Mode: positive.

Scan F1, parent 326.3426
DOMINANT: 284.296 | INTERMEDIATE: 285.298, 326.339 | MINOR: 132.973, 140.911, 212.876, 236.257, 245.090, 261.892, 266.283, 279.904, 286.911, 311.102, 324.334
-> Ion formula C21H44NO+; adduct and structure open. Estimated probability 0.92. tR 712 s.
Peak formulas, by exact mass: m/z 266.283 C18H36N+ loss of C3H8O; m/z 284.296 C18H38NO+ loss of C3H6; m/z 326.339 C21H44NO+ precursor

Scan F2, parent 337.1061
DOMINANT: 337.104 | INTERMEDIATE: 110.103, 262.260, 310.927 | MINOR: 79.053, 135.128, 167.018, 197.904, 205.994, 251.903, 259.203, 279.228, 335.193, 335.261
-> Unassigned. tR 666 s.

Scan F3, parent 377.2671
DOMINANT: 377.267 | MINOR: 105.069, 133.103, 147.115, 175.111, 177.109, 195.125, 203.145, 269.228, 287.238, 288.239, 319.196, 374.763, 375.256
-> Lipid MG 18:2 (C21H38O4, [M+Na]+); chains and positions are not fixed. This ion alone may not settle the call. Estimated probability 0.91. tR 579 s.
Peak formulas, by exact mass: m/z 269.228 C20H29+; m/z 287.238 C20H31O+ loss of CH7NaO3; m/z 377.267 C21H38NaO4+ precursor

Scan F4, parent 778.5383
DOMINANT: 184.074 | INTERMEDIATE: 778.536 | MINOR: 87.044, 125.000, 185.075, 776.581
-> PC 36:6, C44H76NO8P, [M+H]+; phosphatidylcholine by its class-specific fragments. Sum composition; the individual chains are not resolved. tR 750 s.
Peak formulas, by exact mass: m/z 184.074 C5H15NO4P+; m/z 778.536 C44H77NO8P+ precursor

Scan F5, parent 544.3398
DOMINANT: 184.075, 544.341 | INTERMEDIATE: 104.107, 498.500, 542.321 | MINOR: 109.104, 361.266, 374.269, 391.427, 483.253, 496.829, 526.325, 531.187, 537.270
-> Lipid: LPC 20:4 (C28H50NO7P, [M+H]+). tR 487 s.
Peak formulas, by exact mass: m/z 104.107 C5H14NO+; m/z 374.269 C23H36NO3+; m/z 544.341 C28H51NO7P+ precursor

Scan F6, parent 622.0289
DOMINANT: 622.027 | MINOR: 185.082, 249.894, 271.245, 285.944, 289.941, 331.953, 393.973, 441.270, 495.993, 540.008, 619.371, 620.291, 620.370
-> No confident match or formula. tR 504 s.

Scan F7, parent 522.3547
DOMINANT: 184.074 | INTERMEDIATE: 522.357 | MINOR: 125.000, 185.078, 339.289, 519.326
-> Ion formula C26H53NO7P+; adduct and structure open. Estimated probability 1.00. tR 501 s.
Peak formulas, by exact mass: m/z 125.000 C2H6O4P+; m/z 184.074 C5H15NO4P+; m/z 339.289 C21H39O3+; m/z 522.357 C26H53NO7P+ precursor

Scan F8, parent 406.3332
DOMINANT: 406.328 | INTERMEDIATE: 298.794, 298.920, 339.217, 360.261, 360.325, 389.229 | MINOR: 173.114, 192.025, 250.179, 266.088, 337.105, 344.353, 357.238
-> No confident match or formula. tR 649 s.

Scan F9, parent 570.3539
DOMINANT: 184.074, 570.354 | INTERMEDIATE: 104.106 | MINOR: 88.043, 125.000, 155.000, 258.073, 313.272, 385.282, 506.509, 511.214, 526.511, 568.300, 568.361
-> Level 3: LPC 22:5 | C30H52NO7P | [M+H]+. tR 494 s.
Peak formulas, by exact mass: m/z 104.106 C5H14NO+; m/z 125.000 C2H6O4P+; m/z 184.074 C5H15NO4P+; m/z 258.073 C7H17NO7P+; m/z 570.354 C30H53NO7P+ precursor

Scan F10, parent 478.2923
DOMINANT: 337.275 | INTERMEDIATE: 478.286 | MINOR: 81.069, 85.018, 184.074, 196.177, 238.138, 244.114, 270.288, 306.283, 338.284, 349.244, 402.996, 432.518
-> Ion formula C23H45NO7P+; adduct and structure open. Estimated probability 0.99. tR 471 s.
Peak formulas, by exact mass: m/z 184.074 C5H15NO4P+; m/z 337.275 C21H37O3+; m/z 338.284 C17H41NO3P+

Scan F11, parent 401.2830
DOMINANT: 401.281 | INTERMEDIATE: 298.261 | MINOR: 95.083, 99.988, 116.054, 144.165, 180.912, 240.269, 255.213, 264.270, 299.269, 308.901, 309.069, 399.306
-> Unassigned. tR 602 s.

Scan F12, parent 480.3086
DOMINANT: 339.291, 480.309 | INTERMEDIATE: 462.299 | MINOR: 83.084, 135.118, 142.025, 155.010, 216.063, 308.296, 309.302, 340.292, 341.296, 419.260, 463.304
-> [M+H]+ of LPE 18:1, C23H46NO7P (rule-based lipid annotation). tR 503 s.
Peak formulas, by exact mass: m/z 216.063 C5H15NO6P+; m/z 308.296 C20H38NO+; m/z 339.291 C21H39O3+; m/z 462.299 C23H45NO6P+ loss of H2O; m/z 480.309 C23H47NO7P+ precursor

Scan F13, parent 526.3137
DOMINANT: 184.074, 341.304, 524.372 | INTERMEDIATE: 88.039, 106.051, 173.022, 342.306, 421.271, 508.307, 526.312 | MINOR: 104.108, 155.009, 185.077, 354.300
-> Lipid LPS 18:0 (C24H48NO9P, [M+H]+); chains and positions are not fixed. Estimated probability 0.91. tR 541 s.
Peak formulas, by exact mass: m/z 88.039 C3H6NO2+; m/z 104.108 C5H14NO+; m/z 106.051 C3H8NO3+; m/z 173.022 C3H10O6P+; m/z 184.074 C5H15NO4P+; m/z 341.304 C21H41O3+; m/z 354.300 C21H40NO3+; m/z 421.271 C21H42O6P+; m/z 508.307 C24H47NO8P+ loss of H2O; m/z 526.312 C24H49NO9P+ precursor

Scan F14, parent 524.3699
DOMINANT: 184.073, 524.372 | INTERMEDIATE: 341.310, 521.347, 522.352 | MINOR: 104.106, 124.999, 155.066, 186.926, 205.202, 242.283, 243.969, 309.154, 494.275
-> LPC 18:0, C26H54NO7P, [M+H]+; lysophosphatidylcholine by its class-specific fragments. tR 560 s.
Peak formulas, by exact mass: m/z 104.106 C5H14NO+; m/z 124.999 C2H6O4P+; m/z 184.073 C5H15NO4P+; m/z 242.283 C16H36N+; m/z 341.310 C24H39N+•; m/z 524.372 C26H55NO7P+ precursor

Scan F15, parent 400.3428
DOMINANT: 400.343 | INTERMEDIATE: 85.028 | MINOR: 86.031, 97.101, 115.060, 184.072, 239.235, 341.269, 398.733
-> Ion formula C23H46NO4+; adduct and structure open. Estimated probability 1.00. tR 520 s.
Peak formulas, by exact mass: m/z 85.028 C4H5O2+; m/z 341.269 C20H37O4+ loss of C3H9N; m/z 400.343 C23H46NO4+ precursor

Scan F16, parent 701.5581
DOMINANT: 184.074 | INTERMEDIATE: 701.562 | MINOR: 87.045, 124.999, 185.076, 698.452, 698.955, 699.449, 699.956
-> Level 3: SM 34:2;O2 | C39H77N2O6P | [M+H]+. Only the total of carbons and double bonds is known. tR 730 s.
Peak formulas, by exact mass: m/z 124.999 C4HN2O3+; m/z 184.074 C5H15NO4P+; m/z 701.562 C39H78N2O6P+ precursor

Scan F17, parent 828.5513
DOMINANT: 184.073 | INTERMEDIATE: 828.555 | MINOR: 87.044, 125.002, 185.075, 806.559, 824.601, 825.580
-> Lipid: PC 40:9 (C48H78NO8P, [M+H]+). Sum composition; the individual chains are not resolved. tR 745 s.
Peak formulas, by exact mass: m/z 184.073 C5H15NO4P+; m/z 828.555 C48H79NO8P+ precursor

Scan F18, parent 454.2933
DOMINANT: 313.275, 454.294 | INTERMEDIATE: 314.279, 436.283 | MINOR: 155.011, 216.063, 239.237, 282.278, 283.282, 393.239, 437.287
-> LPE 16:0, C21H44NO7P, [M+H]+; lysophosphatidylethanolamine by its class-specific fragments. Branching and the place of the chain on the backbone are not determined. tR 493 s.
Peak formulas, by exact mass: m/z 216.063 C5H15NO6P+; m/z 282.278 C18H36NO+; m/z 313.275 C19H37O3+; m/z 393.239 C19H38O6P+ loss of C2H7NO; m/z 436.283 C21H43NO6P+ loss of H2O; m/z 454.294 C21H45NO7P+ precursor

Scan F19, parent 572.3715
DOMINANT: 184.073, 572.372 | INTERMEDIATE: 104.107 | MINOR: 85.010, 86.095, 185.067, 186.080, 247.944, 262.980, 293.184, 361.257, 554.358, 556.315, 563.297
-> lysophosphatidylcholine; LPC 22:4; C30H54NO7P; [M+H]+. tR 517 s.
Peak formulas, by exact mass: m/z 86.095 C5H12N+; m/z 104.107 C5H14NO+; m/z 184.073 C5H15NO4P+; m/z 554.358 C30H53NO6P+ loss of H2O; m/z 572.372 C30H55NO7P+ precursor

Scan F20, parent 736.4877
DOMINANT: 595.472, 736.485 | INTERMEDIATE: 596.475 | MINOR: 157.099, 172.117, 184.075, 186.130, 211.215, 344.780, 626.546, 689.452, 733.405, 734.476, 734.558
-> Precursor ion composition C41H71NO8P+; no structure assigned. tR 732 s.
Peak formulas, by exact mass: m/z 184.075 C12H10NO+; m/z 595.472 C39H63O4+; m/z 689.452 C40H66O7P+ loss of CH5NO; m/z 736.485 C41H71NO8P+ precursor

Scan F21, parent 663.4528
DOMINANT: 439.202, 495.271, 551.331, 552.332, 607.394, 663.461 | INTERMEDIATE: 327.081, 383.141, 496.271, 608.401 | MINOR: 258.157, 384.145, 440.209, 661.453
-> C42H63O4P, [M+H]+: Tris(2,4-di-tert-butylphenyl)phosphate or an isomer (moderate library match). CC(C)(C)c1ccc(OP(=O)(Oc2ccc(C(C)(C)C)cc2C(C)(C)C)Oc2ccc(C(C)(C)C)cc2C(C)(C)C)c(C(C)(C)C)c1. tR 737 s.
Peak formulas, by exact mass: m/z 383.141 C22H24O4P+; m/z 439.202 C26H32O4P+; m/z 440.209 C26H33O4P+•; m/z 495.271 C30H40O4P+; m/z 496.271 C30H41O4P+•; m/z 551.331 C34H48O4P+; m/z 607.394 C38H56O4P+ loss of C4H8; m/z 663.461 C42H64O4P+ precursor

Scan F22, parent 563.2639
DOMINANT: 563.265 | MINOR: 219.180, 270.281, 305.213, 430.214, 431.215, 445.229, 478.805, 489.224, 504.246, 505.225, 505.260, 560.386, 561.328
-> Unknown. tR 598 s.

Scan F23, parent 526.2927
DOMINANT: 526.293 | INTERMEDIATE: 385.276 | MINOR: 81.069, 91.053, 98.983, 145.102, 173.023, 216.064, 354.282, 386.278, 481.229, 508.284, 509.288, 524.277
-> Fragments are those of a lysophosphatidylethanolamine. Mass fits LPE 22:6, C27H44NO7P, as [M+H]+. tR 478 s.
Peak formulas, by exact mass: m/z 81.069 C6H9+; m/z 354.282 C24H36NO+; m/z 385.276 C25H37O3+; m/z 508.284 C27H43NO6P+ loss of H2O; m/z 526.293 C27H45NO7P+ precursor

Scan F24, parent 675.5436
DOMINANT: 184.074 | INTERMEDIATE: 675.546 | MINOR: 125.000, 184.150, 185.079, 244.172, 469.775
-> [M+H]+ of SM 32:1;O2, C37H75N2O6P (rule-based lipid annotation). tR 714 s.
Peak formulas, by exact mass: m/z 125.000 C2H6O4P+; m/z 184.074 C5H15NO4P+; m/z 675.546 C37H76N2O6P+ precursor

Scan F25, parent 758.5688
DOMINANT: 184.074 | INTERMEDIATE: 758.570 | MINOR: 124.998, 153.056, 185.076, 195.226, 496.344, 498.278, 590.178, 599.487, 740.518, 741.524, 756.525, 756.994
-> [M+H]+ of PC 34:2, C42H80NO8P (rule-based lipid annotation). Sum composition; the individual chains are not resolved. tR 672 s.
Peak formulas, by exact mass: m/z 184.074 C5H15NO4P+; m/z 496.344 C24H51NO7P+; m/z 758.570 C42H81NO8P+ precursor

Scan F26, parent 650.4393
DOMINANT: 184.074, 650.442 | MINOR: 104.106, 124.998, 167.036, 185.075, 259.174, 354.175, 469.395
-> Ion formula C33H65NO9P+; adduct and structure open. Likely class: Glycerophospholipids. Estimated probability 1.00. tR 576 s.
Peak formulas, by exact mass: m/z 184.074 C5H15NO4P+; m/z 650.442 C33H65NO9P+ precursor

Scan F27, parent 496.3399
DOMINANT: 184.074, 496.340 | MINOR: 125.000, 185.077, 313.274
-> Ion formula C24H51NO7P+; adduct and structure open. Likely class: Glycerophospholipids. Estimated probability 0.99. tR 489 s.
Peak formulas, by exact mass: m/z 125.000 C2H6O4P+; m/z 184.074 C5H15NO4P+; m/z 496.340 C24H51NO7P+ precursor

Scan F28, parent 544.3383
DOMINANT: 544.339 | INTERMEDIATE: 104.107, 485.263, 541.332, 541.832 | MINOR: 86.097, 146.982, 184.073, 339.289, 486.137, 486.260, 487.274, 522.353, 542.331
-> Likely formula C26H52NO7P ([M+Na]+, ion C26H52NNaO7P+). Likely class: Glycerophospholipids. Estimated probability 0.94. tR 512 s.
Peak formulas, by exact mass: m/z 86.097 C5H12N+; m/z 104.107 C5H14NO+; m/z 146.982 C2H5NaO4P+; m/z 485.263 C23H43NaO7P+ loss of C3H9N; m/z 486.260 C22H42NNaO7P+ loss of C4H10; m/z 544.339 C26H52NNaO7P+ precursor

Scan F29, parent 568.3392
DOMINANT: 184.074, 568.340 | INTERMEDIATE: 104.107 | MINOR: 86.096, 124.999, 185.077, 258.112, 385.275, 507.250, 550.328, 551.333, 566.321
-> Level 3: LPC 22:6 | C30H50NO7P | [M+H]+. tR 481 s.
Peak formulas, by exact mass: m/z 104.107 C5H14NO+; m/z 124.999 C2H6O4P+; m/z 184.074 C5H15NO4P+; m/z 550.328 C30H49NO6P+ loss of H2O; m/z 568.340 C30H51NO7P+ precursor

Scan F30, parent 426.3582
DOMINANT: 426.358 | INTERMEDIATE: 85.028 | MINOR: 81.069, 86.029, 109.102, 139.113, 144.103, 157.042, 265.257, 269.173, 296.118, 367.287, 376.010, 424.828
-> acylcarnitine; CAR 18:1; C25H47NO4; [M+H]+. tR 531 s.
Peak formulas, by exact mass: m/z 81.069 C6H9+; m/z 85.028 C4H5O2+; m/z 109.102 C8H13+; m/z 139.113 C9H15O+; m/z 144.103 C7H14NO2+; m/z 269.173 C15H25O4+; m/z 367.287 C22H39O4+ loss of C3H9N; m/z 426.358 C25H48NO4+ precursor

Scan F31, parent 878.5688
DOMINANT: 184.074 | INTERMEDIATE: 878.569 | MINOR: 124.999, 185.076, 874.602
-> Lipid: PC 44:12 (C52H80NO8P, [M+H]+). tR 752 s.
Peak formulas, by exact mass: m/z 124.999 C2H6O4P+; m/z 184.074 C5H15NO4P+; m/z 878.569 C52H81NO8P+ precursor

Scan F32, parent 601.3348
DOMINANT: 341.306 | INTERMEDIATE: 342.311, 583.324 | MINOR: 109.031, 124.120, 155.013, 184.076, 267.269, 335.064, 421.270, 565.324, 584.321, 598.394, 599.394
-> Lipid LPI 18:0 (C27H53O12P, [M+H]+); chains and positions are not fixed. Estimated probability 0.92. tR 537 s.
Peak formulas, by exact mass: m/z 341.306 C21H41O3+; m/z 421.270 C21H42O6P+; m/z 583.324 C27H52O11P+ loss of H2O

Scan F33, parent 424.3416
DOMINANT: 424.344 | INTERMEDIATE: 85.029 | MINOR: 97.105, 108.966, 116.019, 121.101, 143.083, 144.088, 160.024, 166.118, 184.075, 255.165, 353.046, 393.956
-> Ion formula C25H46NO4+; adduct and structure open. Estimated probability 0.97. tR 504 s.
Peak formulas, by exact mass: m/z 85.029 C4H5O2+; m/z 121.101 C9H13+; m/z 424.344 C25H46NO4+ precursor

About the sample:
Organism or sample type: Mus musculus
Acquired on: maXis
Treatment: saline, no Streptococcus
Material: fetal liver
Study: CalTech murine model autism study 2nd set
